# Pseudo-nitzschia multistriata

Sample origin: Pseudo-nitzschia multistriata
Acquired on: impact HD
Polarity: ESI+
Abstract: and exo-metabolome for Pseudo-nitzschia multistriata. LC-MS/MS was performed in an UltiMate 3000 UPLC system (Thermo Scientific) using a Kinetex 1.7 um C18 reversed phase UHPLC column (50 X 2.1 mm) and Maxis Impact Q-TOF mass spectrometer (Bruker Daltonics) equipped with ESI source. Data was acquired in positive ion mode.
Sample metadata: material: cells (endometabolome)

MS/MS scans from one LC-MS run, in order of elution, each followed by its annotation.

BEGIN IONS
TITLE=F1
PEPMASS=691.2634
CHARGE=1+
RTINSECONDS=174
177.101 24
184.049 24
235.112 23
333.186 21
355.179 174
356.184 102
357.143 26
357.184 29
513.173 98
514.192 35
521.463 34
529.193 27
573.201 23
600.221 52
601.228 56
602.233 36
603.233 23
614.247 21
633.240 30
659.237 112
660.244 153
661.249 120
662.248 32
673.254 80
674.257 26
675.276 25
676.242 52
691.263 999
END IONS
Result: Formula only (level 4): C33H38ClF3N6O5, [M+H]+.

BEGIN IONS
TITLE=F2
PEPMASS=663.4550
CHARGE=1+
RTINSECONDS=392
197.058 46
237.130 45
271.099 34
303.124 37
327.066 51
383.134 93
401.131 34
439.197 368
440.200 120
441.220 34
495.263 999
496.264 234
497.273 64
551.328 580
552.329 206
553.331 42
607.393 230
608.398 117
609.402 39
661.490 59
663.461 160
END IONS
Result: Tris(2,4-di-tert-butylphenyl)phosphate, C42H63O4P, [M+H]+, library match (level 2). SMILES CC(C)(C)c1ccc(OP(=O)(Oc2ccc(C(C)(C)C)cc2C(C)(C)C)Oc2ccc(C(C)(C)C)cc2C(C)(C)C)c(C(C)(C)C)c1. Belongs to Organic acids and derivatives > Organic phosphoric acids and derivatives.

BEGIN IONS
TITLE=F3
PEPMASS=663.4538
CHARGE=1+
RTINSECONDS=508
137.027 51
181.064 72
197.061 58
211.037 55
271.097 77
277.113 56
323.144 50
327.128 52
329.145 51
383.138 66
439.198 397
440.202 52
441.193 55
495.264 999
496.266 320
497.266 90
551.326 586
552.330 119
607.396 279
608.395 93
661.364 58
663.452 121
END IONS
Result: Neutral formula C42H63O4P ([M+H]+); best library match Tris(2,4-di-tert-butylphenyl)phosphate, SMILES c1cc(C(C)(C)C)cc(C(C)(C)C)c1OP(=O)(Oc1ccc(C(C)(C)C)cc1C(C)(C)C)Oc1ccc(C(C)(C)C)cc1C(C)(C)C. Belongs to Organic acids and derivatives > Organic phosphoric acids and derivatives.
